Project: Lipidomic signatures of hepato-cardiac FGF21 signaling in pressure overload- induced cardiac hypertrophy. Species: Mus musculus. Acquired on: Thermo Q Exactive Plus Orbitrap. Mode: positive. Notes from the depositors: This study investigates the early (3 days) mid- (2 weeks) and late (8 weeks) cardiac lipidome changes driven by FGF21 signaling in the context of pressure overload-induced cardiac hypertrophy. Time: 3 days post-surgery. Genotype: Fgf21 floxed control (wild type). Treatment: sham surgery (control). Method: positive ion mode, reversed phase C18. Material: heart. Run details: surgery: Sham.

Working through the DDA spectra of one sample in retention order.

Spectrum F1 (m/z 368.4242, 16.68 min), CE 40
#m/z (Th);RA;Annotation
51.007;0.80;
55.904;0.73;
57.071;5.40;C4H9+
60.082;4.27;C3H10N+
71.086;2.67;C5H11+
73.103;0.80;
79.025;0.90;
88.113;2.16;C5H14N+
95.086;1.06;
102.128;1.58;C6H16N+
105.996;1.12;
119.846;0.83;
200.237;4.95;C13H30N+
368.424;100.00;C25H54N+ precursor
Interpretation: Ion formula C25H54N+; adduct and structure open. Class: Organonitrogen compounds.

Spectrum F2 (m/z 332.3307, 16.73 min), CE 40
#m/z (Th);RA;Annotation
58.066;23.79;C3H8N+
65.039;1.15;
91.055;61.28;C7H7+
117.070;4.82;C9H9+
119.086;85.84;C9H11+
212.237;6.82;C14H30N+
214.252;1.47;
240.268;13.56;C16H34N+ loss of C7H8
332.330;100.00;C23H42N+ precursor
Interpretation: Tentative composition C23H42N+.
Candidates for C23H42N [M]+, with the chance of each: dodecyl-[(4-ethylphenyl)methyl]-dimethylazanium, CCCCCCCCCCCC[N+](C)(C)Cc1ccc(CC)cc1 (27%) | Benzyl-dimethyl-tetradecylammonium, CCCCCCCCCCCCCC[N+](C)(C)Cc1ccccc1 (8%) | dodecyl-dimethyl-(1-phenylpropan-2-yl)azanium, CCCCCCCCCCCC[N+](C)(C)C(C)Cc1ccccc1 (6%) | not listed (59%)

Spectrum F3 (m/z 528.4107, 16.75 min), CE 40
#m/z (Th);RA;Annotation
57.071;26.68;C4H9+
59.061;9.41;
60.081;10.17;
68.007;7.24;
71.086;19.57;C5H11+
85.101;11.54;C6H13+
88.113;93.51;
89.060;100.00;C4H9O2+
97.918;6.97;
102.128;21.33;
133.086;57.13;C6H13O3+
177.112;19.18;
371.228;31.27;C16H35O9+
Interpretation: Ion formula C26H58NO9+; adduct and structure open. Class: Organooxygen compounds.

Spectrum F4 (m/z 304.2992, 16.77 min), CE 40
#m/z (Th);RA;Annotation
57.071;0.91;C4H9+
58.066;30.25;C3H8N+
60.081;1.47;
65.039;1.77;C5H5+
69.070;0.94;
80.050;1.22;
91.055;88.96;C7H7+
109.063;0.92;
119.086;5.55;
212.237;23.33;C14H30N+ loss of C7H8
215.130;1.14;
216.205;1.03;
304.299;100.00;C21H38N+ precursor
Interpretation: [M]+, C21H38N, C(C)CCCCCCCCCC[N+](C)(C)Cc1ccccc1, Benzododecinium [level 2] Branching and double-bond position are not determined by this spectrum. Class: Benzenoids / Benzene and substituted derivatives.

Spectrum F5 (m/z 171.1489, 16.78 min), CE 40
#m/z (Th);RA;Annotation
55.055;8.58;C4H7+
58.066;1.76;
71.050;1.07;
72.045;23.85;C3H6NO+ loss of C6H13N
72.081;6.03;C4H10N+ loss of C5H9NO
73.029;1.09;
83.086;5.05;C6H11+ loss of C3H8N2O
86.097;1.09;
89.071;20.18;C3H9N2O+ loss of C6H10
93.070;1.33;
100.112;100.00;C6H14N+ loss of C3H5NO
111.081;2.15;
111.092;2.64;
128.143;5.72;C8H18N+ loss of HNCO
171.149;23.74;C9H19N2O+ precursor
Interpretation: C9H19N2O+; most likely C9H18N2O as [M+H]+. No structure assigned.
Candidates for C9H18N2O [M+H]+, with the chance of each: 3-amino-N-cyclohexylpropanamide, NCCC(=O)NC1CCCCC1 (4%) | 1-Cyclohexyl-3-ethylurea, CCNC(=O)NC1CCCCC1 (4%) | 2-amino-N-cyclohexylpropanamide, CC(N)C(=O)NC1CCCCC1 (3%) | not listed (89%)

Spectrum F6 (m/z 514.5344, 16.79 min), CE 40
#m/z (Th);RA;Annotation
57.071;3.87;C4H9+
58.066;48.41;C3H8N+
60.081;3.71;C3H10N+
88.113;30.44;C5H14N+
89.060;3.35;
91.055;42.48;C7H7+
102.128;12.40;C6H16N+
119.085;7.79;C9H11+
128.040;2.75;
170.039;3.31;
191.770;3.20;
226.253;4.10;C15H32N+
240.268;33.47;C16H34N+
422.471;35.47;C29H60N+ loss of C7H8
514.533;100.00;C36H68N+ precursor
Interpretation: C36H68N+; most likely C36H68N as [M]+. No structure assigned. Class: Benzene and substituted derivatives.
Candidates for C36H68N [M]+, with the chance of each: benzyl-methyl-di(tetradecyl)azanium, CCCCCCCCCCCCCC[N+](C)(CCCCCCCCCCCCCC)Cc1ccccc1 (30%) | CCCCCCCCCCCCCCCCCCCCCCCCCCC[N+](C)(C)Cc1ccccc1 (in silico) (4%) | CCCCCCCCCCCCCCC[N+](C)(CCCCCCCCCCCCC)Cc1ccccc1 (in silico) (4%) | not listed (62%)

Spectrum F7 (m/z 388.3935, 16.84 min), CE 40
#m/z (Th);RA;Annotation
57.071;1.27;
58.066;34.28;C3H8N+
59.061;2.15;
60.082;4.49;C3H10N+
65.039;2.22;
71.091;1.42;
74.097;2.33;
88.113;21.74;C5H14N+
89.060;5.64;
91.055;76.27;C7H7+
102.128;4.21;C6H16N+
117.070;2.35;
119.086;28.86;C9H11+
133.086;2.84;
268.301;2.16;
296.331;17.90;C20H42N+ loss of C7H8
371.224;1.80;
388.393;100.00;C27H50N+ precursor
Interpretation: Ion formula C27H50N+; adduct and structure open. Class: Benzene and substituted derivatives.

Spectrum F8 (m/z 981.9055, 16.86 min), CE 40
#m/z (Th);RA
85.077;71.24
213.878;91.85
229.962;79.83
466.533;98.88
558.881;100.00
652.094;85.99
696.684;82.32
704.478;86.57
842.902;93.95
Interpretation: Unknown.

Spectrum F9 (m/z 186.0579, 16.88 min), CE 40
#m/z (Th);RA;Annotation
72.081;1.20;C4H10N+
84.960;1.54;
93.058;10.68;C6H7N+•
95.061;0.64;
106.065;28.66;C7H8N+ loss of CH4O2S
168.047;7.31;
186.058;100.00;C8H12NO2S+ precursor
Interpretation: Tentative composition C8H12NO2S+.

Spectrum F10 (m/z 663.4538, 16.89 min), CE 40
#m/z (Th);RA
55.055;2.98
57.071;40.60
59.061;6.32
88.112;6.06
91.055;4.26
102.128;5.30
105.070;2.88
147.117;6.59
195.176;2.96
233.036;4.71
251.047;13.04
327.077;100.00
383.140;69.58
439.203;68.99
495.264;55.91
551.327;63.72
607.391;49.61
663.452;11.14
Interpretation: Unassigned.

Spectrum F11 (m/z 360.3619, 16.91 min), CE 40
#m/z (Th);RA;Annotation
58.066;26.20;C3H8N+
65.039;1.11;
88.113;1.25;
91.055;64.31;C7H7+
117.070;4.16;C9H9+
119.086;79.93;C9H11+
240.268;6.74;C16H34N+
242.284;1.21;
268.299;14.07;C18H38N+ loss of C7H8
360.362;100.00;C25H46N+ precursor
Interpretation: C25H46N+; most likely C25H46N as [M]+. No structure assigned. Class: Benzene and substituted derivatives.
Candidates for C25H46N [M]+, with the chance of each: (4-ethylphenyl)methyl-dimethyl-tetradecylazanium, CCCCCCCCCCCCCC[N+](C)(C)Cc1ccc(CC)cc1 (49%) | Cetalkonium, CCCCCCCCCCCCCCCC[N+](C)(C)Cc1ccccc1 (13%) | not listed (38%)

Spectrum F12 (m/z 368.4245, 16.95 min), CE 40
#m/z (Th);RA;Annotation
52.937;0.89;
57.071;5.29;C4H9+
60.082;6.54;C3H10N+
71.086;2.13;C5H11+
88.112;2.54;C5H14N+
91.055;1.29;
102.129;1.14;C6H16N+
200.237;3.98;C13H30N+
313.312;1.06;
368.424;100.00;C25H54N+ precursor
Interpretation: Ion formula C25H54N+; adduct and structure open. Class: Organonitrogen compounds.

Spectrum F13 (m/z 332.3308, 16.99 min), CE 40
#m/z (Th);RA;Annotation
58.066;23.08;C3H8N+
65.039;1.09;
91.055;55.57;C7H7+
117.070;4.68;C9H9+
119.086;80.62;C9H11+
212.237;7.24;C14H30N+
214.253;1.16;
240.268;12.25;C16H34N+ loss of C7H8
332.330;100.00;C23H42N+ precursor
Interpretation: Tentative composition C23H42N+.
Candidates for C23H42N [M]+, with the chance of each: dodecyl-[(4-ethylphenyl)methyl]-dimethylazanium, CCCCCCCCCCCC[N+](C)(C)Cc1ccc(CC)cc1 (27%) | Benzyl-dimethyl-tetradecylammonium, CCCCCCCCCCCCCC[N+](C)(C)Cc1ccccc1 (8%) | dodecyl-dimethyl-(1-phenylpropan-2-yl)azanium, CCCCCCCCCCCC[N+](C)(C)C(C)Cc1ccccc1 (6%) | not listed (59%)

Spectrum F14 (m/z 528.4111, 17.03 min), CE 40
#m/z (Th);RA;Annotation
57.071;17.13;C4H9+
59.061;8.95;
60.081;10.63;
63.081;6.58;
71.086;13.87;C5H11+
85.102;18.37;C6H13+
88.113;74.37;
89.060;100.00;C4H9O2+
89.956;7.42;
102.128;27.98;
133.086;54.39;C6H13O3+
141.127;6.82;
177.112;23.83;C8H17O4+
327.200;9.04;
371.228;23.40;C16H35O9+
387.326;7.51;
451.333;8.47;
511.381;8.65;
Interpretation: Ion formula C26H58NO9+; adduct and structure open. Class: Organooxygen compounds.

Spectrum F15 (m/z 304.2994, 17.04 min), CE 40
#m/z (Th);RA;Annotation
58.066;32.35;C3H8N+
60.081;2.01;
65.039;1.85;
91.055;97.41;C7H7+
119.085;4.12;C9H11+
212.237;24.46;C14H30N+ loss of C7H8
304.299;100.00;C21H38N+ precursor
Interpretation: [M]+ of C21H38N: Benzododecinium, CCCCCCCCCCCC[N+](C)(C)Cc1ccccc1, or an isomer much like it. Class: Benzene and substituted derivatives.
Candidates for C21H38N [M]+, with the chance of each: Benzododecinium, CCCCCCCCCCCC[N+](C)(C)Cc1ccccc1 (97%) | not listed (3%)

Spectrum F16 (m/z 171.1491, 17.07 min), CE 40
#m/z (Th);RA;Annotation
55.055;8.28;C4H7+
58.066;1.23;
72.045;23.86;C3H6NO+ loss of C6H13N
72.081;7.48;C4H10N+ loss of C5H9NO
83.086;6.73;C6H11+ loss of C3H8N2O
89.071;22.90;C3H9N2O+ loss of C6H10
100.112;100.00;C6H14N+ loss of C3H5NO
111.081;2.20;
111.092;1.47;
125.096;1.29;
128.143;3.85;
171.149;26.27;C9H19N2O+ precursor
Interpretation: C9H19N2O+; most likely C9H18N2O as [M+H]+. No structure assigned.

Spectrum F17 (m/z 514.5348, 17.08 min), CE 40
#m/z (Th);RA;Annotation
57.071;4.14;C4H9+
58.066;44.92;C3H8N+
60.082;3.70;C3H10N+
88.113;33.18;C5H14N+
88.942;2.46;
89.060;2.76;
91.055;44.87;C7H7+
102.128;12.20;C6H16N+
116.144;3.54;C7H18N+
119.085;5.81;C9H11+
226.253;3.57;C15H32N+
240.268;25.39;C16H34N+
422.470;33.25;
514.533;100.00;C36H68N+ precursor
Interpretation: C36H68N+; most likely C36H68N as [M]+. No structure assigned. Class: Benzene and substituted derivatives.
Candidates for C36H68N [M]+, with the chance of each: benzyl-methyl-di(tetradecyl)azanium, CCCCCCCCCCCCCC[N+](C)(CCCCCCCCCCCCCC)Cc1ccccc1 (30%) | CCCCCCCCCCCCCCCCCCCCCCCCCCC[N+](C)(C)Cc1ccccc1 (in silico) (4%) | CCCCCCCCCCCCCCC[N+](C)(CCCCCCCCCCCCC)Cc1ccccc1 (in silico) (4%) | not listed (62%)

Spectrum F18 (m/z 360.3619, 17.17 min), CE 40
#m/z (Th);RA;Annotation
58.066;24.82;C3H8N+
65.039;1.00;
88.113;1.22;
91.055;57.03;C7H7+
117.070;4.35;C9H9+
119.086;70.21;C9H11+
240.268;6.58;C16H34N+
242.283;0.77;
268.299;11.87;C18H38N+ loss of C7H8
360.362;100.00;C25H46N+ precursor
Interpretation: C25H46N+; most likely C25H46N as [M]+. No structure assigned. Class: Benzene and substituted derivatives.
Candidates for C25H46N [M]+, with the chance of each: (4-ethylphenyl)methyl-dimethyl-tetradecylazanium, CCCCCCCCCCCCCC[N+](C)(C)Cc1ccc(CC)cc1 (49%) | Cetalkonium, CCCCCCCCCCCCCCCC[N+](C)(C)Cc1ccccc1 (13%) | not listed (38%)

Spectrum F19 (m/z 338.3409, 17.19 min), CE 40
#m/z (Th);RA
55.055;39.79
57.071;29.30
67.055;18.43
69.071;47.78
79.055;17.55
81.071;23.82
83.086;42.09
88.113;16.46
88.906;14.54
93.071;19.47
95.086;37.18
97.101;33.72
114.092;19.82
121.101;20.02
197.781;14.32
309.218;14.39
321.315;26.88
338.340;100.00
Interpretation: Not annotated.

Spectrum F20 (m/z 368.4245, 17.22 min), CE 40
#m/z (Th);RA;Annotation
55.055;1.18;C4H7+
57.071;5.55;C4H9+
60.082;5.54;C3H10N+
71.086;2.38;C5H11+
88.112;2.27;C5H14N+
200.237;4.89;C13H30N+
368.424;100.00;C25H54N+ precursor
Interpretation: Ion formula C25H54N+; adduct and structure open. Class: Organonitrogen compounds.
